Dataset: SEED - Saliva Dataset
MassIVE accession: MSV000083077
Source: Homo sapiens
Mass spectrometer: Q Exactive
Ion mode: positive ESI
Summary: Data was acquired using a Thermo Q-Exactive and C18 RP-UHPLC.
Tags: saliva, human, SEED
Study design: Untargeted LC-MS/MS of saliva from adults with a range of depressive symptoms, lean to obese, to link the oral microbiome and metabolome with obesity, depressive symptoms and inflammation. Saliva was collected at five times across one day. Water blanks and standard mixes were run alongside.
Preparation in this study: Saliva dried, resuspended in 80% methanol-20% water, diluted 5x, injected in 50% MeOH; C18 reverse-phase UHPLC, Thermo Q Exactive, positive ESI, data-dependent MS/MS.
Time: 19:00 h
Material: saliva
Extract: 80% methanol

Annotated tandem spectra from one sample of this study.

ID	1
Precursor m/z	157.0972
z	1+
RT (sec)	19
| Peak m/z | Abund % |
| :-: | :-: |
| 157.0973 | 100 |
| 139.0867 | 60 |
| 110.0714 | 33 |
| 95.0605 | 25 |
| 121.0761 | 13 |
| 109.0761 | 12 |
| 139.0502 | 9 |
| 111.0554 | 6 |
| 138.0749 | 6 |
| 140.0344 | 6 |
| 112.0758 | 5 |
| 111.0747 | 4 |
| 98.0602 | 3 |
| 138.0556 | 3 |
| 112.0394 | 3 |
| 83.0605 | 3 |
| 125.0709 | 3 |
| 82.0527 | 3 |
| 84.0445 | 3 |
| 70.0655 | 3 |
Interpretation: Main product ions: 139.0867 C7H11N2O+, 121.0761 C7H9N2+, 95.0605 C5H7N2+. Likely formula C7H12N2O2 ([M+H]+, ion C7H13N2O2+).

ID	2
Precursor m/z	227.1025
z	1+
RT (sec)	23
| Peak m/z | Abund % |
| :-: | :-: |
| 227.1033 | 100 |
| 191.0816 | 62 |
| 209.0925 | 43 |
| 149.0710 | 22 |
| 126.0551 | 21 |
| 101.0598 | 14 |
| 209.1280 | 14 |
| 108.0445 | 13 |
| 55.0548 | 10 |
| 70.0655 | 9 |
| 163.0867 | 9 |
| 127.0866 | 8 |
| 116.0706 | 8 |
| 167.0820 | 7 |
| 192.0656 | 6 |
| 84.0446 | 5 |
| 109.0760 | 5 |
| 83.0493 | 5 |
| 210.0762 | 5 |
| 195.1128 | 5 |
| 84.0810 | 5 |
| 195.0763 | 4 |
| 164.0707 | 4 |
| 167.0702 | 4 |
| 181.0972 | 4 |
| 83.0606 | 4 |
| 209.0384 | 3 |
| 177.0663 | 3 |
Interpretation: Fragment formulas: 209.0925 C10H13N2O3+, 191.0816 C10H11N2O2+, 149.0710 C8H9N2O+. Composition C10H15N2O4+; not identified further.
Structure candidates for C10H14N2O4 [M+H]+, most likely first: 0.16 O=C(O)CCC1C=NC(CCC(=O)O)C=N1 | 0.08 Cyclo(Pro-Glu), O=C(O)CCC1NC(=O)C2CCCN2C1=O | 0.76 other

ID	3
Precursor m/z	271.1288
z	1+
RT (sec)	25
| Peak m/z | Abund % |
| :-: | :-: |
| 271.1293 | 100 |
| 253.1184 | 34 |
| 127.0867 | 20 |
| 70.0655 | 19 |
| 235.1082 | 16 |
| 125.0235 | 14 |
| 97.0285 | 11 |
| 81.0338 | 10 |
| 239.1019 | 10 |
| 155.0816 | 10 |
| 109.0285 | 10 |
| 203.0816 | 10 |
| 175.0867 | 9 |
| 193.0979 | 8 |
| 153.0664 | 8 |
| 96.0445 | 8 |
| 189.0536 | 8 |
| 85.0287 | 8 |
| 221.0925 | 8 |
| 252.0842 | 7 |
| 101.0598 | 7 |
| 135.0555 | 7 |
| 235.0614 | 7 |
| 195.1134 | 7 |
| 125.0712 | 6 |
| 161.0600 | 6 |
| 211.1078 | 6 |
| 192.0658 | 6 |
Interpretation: Fragments: 253.1184 C12H17N2O4+, 127.0867 C6H11N2O+. Composition C12H19N2O5+; not identified further.

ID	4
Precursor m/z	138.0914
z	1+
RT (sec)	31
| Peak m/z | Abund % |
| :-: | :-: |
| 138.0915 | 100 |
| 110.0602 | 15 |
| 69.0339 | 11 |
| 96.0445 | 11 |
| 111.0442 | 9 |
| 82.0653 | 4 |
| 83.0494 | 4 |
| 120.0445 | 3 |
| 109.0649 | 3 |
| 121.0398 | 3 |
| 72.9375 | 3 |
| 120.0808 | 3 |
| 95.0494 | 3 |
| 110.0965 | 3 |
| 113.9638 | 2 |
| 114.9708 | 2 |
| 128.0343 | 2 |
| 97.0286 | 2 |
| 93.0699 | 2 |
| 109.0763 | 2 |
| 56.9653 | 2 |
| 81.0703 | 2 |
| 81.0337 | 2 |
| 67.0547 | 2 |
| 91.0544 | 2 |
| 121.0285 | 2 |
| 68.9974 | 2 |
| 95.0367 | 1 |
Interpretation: Main product ions: 110.0602 C6H8NO+, 69.0339 C4H5O+. Composition C8H12NO+; not identified further.

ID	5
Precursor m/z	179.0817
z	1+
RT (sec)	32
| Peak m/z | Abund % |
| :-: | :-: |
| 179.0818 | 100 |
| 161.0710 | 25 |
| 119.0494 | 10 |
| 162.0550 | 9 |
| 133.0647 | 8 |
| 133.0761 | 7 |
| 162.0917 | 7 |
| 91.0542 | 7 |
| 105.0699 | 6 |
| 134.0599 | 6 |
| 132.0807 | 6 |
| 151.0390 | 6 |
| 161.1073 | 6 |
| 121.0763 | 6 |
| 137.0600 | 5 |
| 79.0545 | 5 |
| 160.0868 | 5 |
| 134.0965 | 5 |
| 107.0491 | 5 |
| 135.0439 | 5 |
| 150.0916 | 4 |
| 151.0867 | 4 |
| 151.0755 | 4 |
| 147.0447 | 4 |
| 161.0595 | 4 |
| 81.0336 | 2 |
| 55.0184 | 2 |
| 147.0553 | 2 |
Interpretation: Fragment formulas: 161.0710 C9H9N2O+, 119.0494 C8H7O+. Composition C9H11N2O2+; not identified further.

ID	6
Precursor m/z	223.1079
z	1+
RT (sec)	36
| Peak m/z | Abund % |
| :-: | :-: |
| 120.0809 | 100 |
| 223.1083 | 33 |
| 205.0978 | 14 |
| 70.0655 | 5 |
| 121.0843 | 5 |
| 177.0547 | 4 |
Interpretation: Main product ions: 205.0978 C11H13N2O2+, 120.0809 C8H10N+, 70.0655 C4H8N+. Composition C11H15N2O3+; not identified further. Likely class: Carboxylic acids and derivatives.

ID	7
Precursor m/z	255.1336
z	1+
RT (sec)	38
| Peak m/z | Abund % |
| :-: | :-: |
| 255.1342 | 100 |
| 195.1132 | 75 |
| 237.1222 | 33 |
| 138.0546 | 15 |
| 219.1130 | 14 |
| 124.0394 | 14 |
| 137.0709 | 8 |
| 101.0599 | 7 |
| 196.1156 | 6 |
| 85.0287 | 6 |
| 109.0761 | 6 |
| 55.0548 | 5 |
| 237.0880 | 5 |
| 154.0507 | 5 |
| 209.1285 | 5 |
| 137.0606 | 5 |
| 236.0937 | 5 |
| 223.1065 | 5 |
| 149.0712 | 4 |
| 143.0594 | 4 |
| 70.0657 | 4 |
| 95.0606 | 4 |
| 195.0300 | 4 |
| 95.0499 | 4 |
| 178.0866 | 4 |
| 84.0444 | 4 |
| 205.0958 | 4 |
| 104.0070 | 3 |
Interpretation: Assigned ions: 219.1130 C12H15N2O2+, 195.1132 C10H15N2O2+, 138.0546 C7H8NO2+. Composition C12H19N2O4+; not identified further.

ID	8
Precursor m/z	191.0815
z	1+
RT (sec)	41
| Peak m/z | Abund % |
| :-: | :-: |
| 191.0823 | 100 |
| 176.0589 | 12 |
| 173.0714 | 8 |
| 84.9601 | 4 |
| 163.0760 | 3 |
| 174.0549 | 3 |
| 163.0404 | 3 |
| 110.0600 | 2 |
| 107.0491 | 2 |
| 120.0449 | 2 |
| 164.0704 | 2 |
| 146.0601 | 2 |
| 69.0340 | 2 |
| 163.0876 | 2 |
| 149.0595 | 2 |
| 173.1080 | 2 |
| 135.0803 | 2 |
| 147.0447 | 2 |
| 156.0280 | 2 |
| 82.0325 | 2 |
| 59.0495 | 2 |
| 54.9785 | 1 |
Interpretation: Assigned ions: 174.0549 C10H8NO2+, 173.0714 C10H9N2O+, 110.0600 C6H8NO+, 107.0491 C7H7O+. Likely formula C10H10N2O2 ([M+H]+, ion C10H11N2O2+).
Structure candidates for C10H10N2O2 [M+H]+, most likely first: 0.30 2,5-bis(aziridin-1-yl)-1,4-benzoquinone, O=C1C=C(N2CC2)C(=O)C=C1N1CC1 | 0.06 5,8-diaminonaphthalene-1,4-diol, Nc1ccc(N)c2c(O)ccc(O)c12 | 0.06 3-methyl-3,4-dihydro-1H-1,4-benzodiazepine-2,5-dione, CC1NC(=O)c2ccccc2NC1=O | 0.58 other
